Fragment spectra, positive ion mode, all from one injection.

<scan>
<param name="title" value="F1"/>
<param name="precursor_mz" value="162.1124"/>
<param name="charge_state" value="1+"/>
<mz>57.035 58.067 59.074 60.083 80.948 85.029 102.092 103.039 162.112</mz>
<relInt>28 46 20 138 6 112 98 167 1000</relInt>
<assignment>"" "" "" "" "" "C4H5O2+ (loss of C3H11NO)" "C5H12NO+ (loss of C2H4O2)" "C4H7O3+ (loss of C3H9N)" "C7H16NO3+ precursor"</assignment>
</scan>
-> Ion formula C7H16NO3+; adduct and structure open. Likely class: Organonitrogen compounds. Elutes at 22 s.

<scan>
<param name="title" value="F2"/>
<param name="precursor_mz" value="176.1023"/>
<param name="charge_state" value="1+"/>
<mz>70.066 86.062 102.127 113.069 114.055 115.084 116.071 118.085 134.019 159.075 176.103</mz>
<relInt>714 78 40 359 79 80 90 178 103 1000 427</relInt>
<assignment>"C4H8N+" "" "" "C5H9N2O+ (loss of CH5NO2)" "C5H8NO2+ (loss of CH6N2O)" "" "C5H10NO2+ from *CCCC(N)C(=O)O" "C5H12NO2+ from *CCCC(N)C(=O)O" "" "C6H11N2O3+ (loss of NH3)" "C6H14N3O3+ precursor"</assignment>
</scan>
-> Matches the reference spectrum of Citrulline. Formula C6H13N3O3, ion [M+H]+, structure OC(=O)C(N)CCCNC(N)=O. Elutes at 22 s.

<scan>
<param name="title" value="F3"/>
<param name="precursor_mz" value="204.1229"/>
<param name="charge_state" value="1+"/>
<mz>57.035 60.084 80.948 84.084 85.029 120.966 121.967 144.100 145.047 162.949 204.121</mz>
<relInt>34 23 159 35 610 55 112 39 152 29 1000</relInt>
<assignment>"" "" "" "" "C4H5O2+" "" "" "C7H14NO2+ (loss of C2H4O2)" "" "" "C9H18NO4+ precursor"</assignment>
</scan>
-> Ion formula C9H18NO4+; adduct and structure open. Elutes at 23 s.

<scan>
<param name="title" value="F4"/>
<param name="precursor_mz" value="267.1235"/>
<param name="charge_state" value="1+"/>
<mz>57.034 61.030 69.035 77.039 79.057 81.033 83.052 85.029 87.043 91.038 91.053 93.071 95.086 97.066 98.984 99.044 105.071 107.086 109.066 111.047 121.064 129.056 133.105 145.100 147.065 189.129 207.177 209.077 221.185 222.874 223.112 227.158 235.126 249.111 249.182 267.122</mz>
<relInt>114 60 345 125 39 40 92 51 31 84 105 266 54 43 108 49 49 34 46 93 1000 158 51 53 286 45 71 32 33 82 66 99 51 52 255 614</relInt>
<assignment>"C3H5O+" "" "" "C6H5+" "" "" "" "C4H5O2+" "" "C3H7O3+" "C7H7+" "C7H9+" "C7H11+" "" "" "C5H7O2+" "" "" "" "" "C8H9O+" "" "" "C11H13+" "C6H11O4+" "" "" "" "" "" "" "" "" "C14H17O4+ (loss of H2O)" "" "C14H19O5+ precursor"</assignment>
</scan>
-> Ion formula C14H19O5+; adduct and structure open. Elutes at 32 s.
Possible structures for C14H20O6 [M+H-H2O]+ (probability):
- 6% Cc1ccc(C2OC(CO)C(O)C(C(O)CO)O2)cc1
- 6% Cc1ccc(C2OCC(O)C(C(O)C(O)CO)O2)cc1
- 88% other

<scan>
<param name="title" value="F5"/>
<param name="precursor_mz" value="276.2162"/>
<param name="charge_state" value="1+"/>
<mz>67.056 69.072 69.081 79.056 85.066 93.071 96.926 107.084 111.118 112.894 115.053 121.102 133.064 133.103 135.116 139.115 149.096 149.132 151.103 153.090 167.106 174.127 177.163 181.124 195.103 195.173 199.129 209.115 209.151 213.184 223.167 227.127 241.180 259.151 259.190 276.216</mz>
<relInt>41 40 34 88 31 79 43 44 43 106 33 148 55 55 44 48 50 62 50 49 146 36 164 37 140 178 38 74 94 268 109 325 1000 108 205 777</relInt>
<assignment>"" "" "" "" "" "C7H9+" "" "" "" "" "" "C9H13+" "C9H9O+" "" "C10H15+" "" "C10H13O+" "C11H17+" "" "" "" "" "C13H21+ (loss of CH9NO4)" "" "" "C13H23O+ (loss of CH7NO3)" "" "" "" "C13H25O2+ (loss of CH5NO2)" "C14H23O2+ (loss of 2 H2O + NH3)" "" "C14H25O3+ (loss of H2O + NH3)" "" "C14H27O4+ (loss of NH3)" "C14H30NO4+ precursor"</assignment>
</scan>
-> Ion formula C14H30NO4+; adduct and structure open. Elutes at 33 s.

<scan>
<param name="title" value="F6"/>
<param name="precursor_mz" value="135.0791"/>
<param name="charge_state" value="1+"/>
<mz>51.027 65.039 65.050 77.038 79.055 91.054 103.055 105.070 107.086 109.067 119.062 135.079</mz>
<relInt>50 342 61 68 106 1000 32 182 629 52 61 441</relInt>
<assignment>"" "C5H5+ (loss of C4H6O)" "" "C6H5+ (loss of C3H6O)" "C6H7+ (loss of C3H4O)" "C7H7+ (loss of C2H4O)" "" "C8H9+ (loss of CH2O)" "C8H11+ (loss of CO)" "" "" "C9H11O+ precursor"</assignment>
</scan>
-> Ion C9H11O+, likely [M+H]+ of C9H10O; structure open. Likely class: Benzene and substituted derivatives. Elutes at 45 s.
Possible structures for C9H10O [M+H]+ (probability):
- 10% 3,4-Dimethylbenzaldehyde, Cc1ccc(C=O)cc1C
- 10% 2,4-Dimethylbenzaldehyde, Cc1ccc(C=O)c(C)c1
- 80% other

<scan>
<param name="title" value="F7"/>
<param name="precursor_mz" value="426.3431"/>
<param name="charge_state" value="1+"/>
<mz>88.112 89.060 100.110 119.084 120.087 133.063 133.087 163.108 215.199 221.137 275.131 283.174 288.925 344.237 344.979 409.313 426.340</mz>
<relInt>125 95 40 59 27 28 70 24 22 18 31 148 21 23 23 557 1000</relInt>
<assignment>"" "C4H9O2+" "" "C9H11+" "" "" "" "" "" "" "" "C12H27O7+" "" "" "" "C21H45O7+ (loss of NH3)" "C21H48NO7+ precursor"</assignment>
</scan>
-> Ion formula C21H48NO7+; adduct and structure open. Likely class: Organooxygen compounds. Elutes at 61 s.

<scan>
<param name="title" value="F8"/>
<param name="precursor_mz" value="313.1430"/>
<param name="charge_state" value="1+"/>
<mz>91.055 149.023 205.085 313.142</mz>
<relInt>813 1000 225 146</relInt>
<assignment>"C7H7+" "C8H5O3+" "C12H13O3+" "C19H21O4+ precursor"</assignment>
</scan>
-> Ion formula C19H21O4+; adduct and structure open. Likely class: Benzene and substituted derivatives. Elutes at 66 s.

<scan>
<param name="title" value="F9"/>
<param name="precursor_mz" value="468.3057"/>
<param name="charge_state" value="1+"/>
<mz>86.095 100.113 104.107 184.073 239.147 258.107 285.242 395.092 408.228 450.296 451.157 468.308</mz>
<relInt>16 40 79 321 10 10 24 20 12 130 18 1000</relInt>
<assignment>"" "" "C5H14NO+" "C5H15NO4P+" "" "" "C17H33O3+" "" "" "C22H45NO6P+ (loss of H2O)" "" "C22H47NO7P+ precursor"</assignment>
</scan>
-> Level 3: LPC 14:0 | C22H46NO7P | [M+H]+. Elutes at 67 s.

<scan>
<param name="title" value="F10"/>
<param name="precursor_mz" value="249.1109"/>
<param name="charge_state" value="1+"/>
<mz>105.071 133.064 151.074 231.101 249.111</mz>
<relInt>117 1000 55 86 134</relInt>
<assignment>"C8H9+" "C9H9O+" "C9H11O2+ (loss of C5H6O2)" "C14H15O3+ (loss of H2O)" "C14H17O4+ precursor"</assignment>
</scan>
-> Ion formula C14H17O4+; adduct and structure open. Elutes at 76 s.

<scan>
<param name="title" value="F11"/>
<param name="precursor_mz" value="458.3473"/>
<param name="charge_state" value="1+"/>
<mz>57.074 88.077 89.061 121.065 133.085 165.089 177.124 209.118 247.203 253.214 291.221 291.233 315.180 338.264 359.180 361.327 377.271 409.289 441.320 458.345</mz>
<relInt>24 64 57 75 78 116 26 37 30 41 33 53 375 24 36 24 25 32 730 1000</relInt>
<assignment>"" "" "" "C8H9O+" "" "" "" "C12H17O3+" "C17H27O+" "C16H29O2+" "" "" "C16H27O6+" "" "" "" "" "" "C25H45O6+ (loss of NH3)" "C25H48NO6+ precursor"</assignment>
</scan>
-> Ion C25H48NO6+, likely [M+NH4]+ of C25H44O6; structure open. Likely class: Benzene and substituted derivatives. Elutes at 96 s.
Possible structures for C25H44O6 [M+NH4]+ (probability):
- 50% CCCCCCC(C)(C)c1ccc(OCCOCCOCCOCCOCCO)cc1
- 6% CCCCCCCCCc1ccc(OCCOCCOCCOCCOCCO)cc1
- 4% CCC(C)CCC(CC)c1ccc(OCCOCCOCCOCCOCCO)cc1
- 4% CCCCCC(C)(CC)c1ccc(OCCOCCOCCOCCOCCO)cc1
- 36% other

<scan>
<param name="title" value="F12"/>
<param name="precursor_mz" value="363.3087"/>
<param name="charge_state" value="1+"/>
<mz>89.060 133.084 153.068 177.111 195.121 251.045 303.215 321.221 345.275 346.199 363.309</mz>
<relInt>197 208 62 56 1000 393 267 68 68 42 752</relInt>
<assignment>"" "" "" "" "C8H19O5+" "" "" "" "" "" "C20H43O5+ precursor"</assignment>
</scan>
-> Ion C20H43O5+, likely [M+H]+ of C20H42O5; structure open. Elutes at 111 s.
Possible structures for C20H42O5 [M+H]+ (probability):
- 48% 3,6,9,12-Tetraoxatetracosan-1-ol, CCCCCCCCCCCCOCCOCCOCCOCCO
- 52% other

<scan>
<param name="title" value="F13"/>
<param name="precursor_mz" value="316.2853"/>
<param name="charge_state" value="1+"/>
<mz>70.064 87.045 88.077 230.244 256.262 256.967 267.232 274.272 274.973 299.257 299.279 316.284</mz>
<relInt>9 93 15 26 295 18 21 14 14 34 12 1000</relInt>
<assignment>"" "C4H7O2+" "" "" "C16H34NO+ (loss of C2H4O2)" "" "C17H31O2+ (loss of CH7NO)" "C16H36NO2+ (loss of C2H2O)" "" "C18H35O3+ (loss of NH3)" "" "C18H38NO3+ precursor"</assignment>
</scan>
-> Ion formula C18H38NO3+; adduct and structure open. Elutes at 122 s.
Possible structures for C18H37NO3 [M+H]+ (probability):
- 26% 2-[dodecyl(2-hydroxyethyl)amino]ethyl acetate, CCCCCCCCCCCCN(CCO)CCOC(C)=O
- 74% other

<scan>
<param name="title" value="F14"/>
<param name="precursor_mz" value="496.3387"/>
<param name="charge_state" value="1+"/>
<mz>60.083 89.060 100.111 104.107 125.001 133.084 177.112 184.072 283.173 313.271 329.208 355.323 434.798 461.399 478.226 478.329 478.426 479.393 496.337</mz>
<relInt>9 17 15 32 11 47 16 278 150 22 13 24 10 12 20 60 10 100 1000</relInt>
<assignment>"" "" "C6H14N+" "C5H14NO+" "" "" "" "C5H15NO4P+" "" "C19H37O3+" "C14H34O6P+" "" "" "" "" "C24H49NO6P+ (loss of H2O)" "" "" "C24H51NO7P+ precursor"</assignment>
</scan>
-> Ion formula C24H51NO7P+; adduct and structure open. Likely class: Glycerophospholipids. Elutes at 177 s.

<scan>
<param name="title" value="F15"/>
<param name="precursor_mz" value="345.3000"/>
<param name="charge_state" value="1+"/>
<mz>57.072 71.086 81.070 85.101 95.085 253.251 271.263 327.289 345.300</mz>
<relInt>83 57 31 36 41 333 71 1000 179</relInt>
<assignment>"" "" "" "" "C7H11+" "C17H33O+ (loss of C3H8O3)" "C17H35O2+ (loss of C3H6O2)" "C20H39O3+ (loss of H2O)" "C20H41O4+ precursor"</assignment>
</scan>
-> Ion formula C20H41O4+; adduct and structure open. Likely class: Glycerolipids. Elutes at 189 s.

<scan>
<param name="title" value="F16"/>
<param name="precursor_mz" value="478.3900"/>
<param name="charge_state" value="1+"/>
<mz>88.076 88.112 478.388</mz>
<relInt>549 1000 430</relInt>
<assignment>"C4H10NO+" "C5H14N+" "C29H52NO4+ precursor"</assignment>
</scan>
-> Best ion formula, uncertain: C29H52NO4+. Elutes at 204 s.

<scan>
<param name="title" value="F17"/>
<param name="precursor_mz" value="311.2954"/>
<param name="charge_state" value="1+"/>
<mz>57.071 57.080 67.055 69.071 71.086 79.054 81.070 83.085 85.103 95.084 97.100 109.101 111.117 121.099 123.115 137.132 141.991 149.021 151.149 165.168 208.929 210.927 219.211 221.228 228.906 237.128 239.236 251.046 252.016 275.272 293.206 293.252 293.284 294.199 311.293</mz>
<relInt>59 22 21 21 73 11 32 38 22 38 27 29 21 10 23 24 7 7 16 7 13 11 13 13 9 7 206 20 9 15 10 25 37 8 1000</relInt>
<assignment>"C4H9+" "" "C5H7+" "" "C5H11+" "C6H7+" "C6H9+" "C6H11+" "" "C7H11+" "C7H13+" "C8H13+" "C8H15+" "" "" "C10H17+" "" "" "" "" "" "" "" "" "" "" "C16H31O+ (loss of C4H8O)" "" "" "C20H35+ (loss of 2 H2O)" "" "" "C20H37O+ (loss of H2O)" "" "C20H39O2+ precursor"</assignment>
</scan>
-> Ion formula C20H39O2+; adduct and structure open. Elutes at 237 s.

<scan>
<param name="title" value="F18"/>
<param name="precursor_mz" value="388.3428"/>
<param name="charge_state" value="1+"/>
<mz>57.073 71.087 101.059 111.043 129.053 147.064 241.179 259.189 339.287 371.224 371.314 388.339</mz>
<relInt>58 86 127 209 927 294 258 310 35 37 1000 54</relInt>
<assignment>"" "" "C5H9O2+" "C6H7O2+" "C6H9O3+" "C6H11O4+" "" "C14H27O4+" "" "" "C22H43O4+ (loss of NH3)" "C22H46NO4+ precursor"</assignment>
</scan>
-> Ion formula C22H46NO4+; adduct and structure open. Likely class: Fatty Acyls. Elutes at 253 s.

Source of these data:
Organism or sample type: Ovis aries
Study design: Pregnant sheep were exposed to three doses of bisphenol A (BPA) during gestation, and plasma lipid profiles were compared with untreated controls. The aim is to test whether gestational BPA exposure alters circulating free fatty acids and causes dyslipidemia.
Dose: high
Treatment: gestational BPA
Material: plasma
Study: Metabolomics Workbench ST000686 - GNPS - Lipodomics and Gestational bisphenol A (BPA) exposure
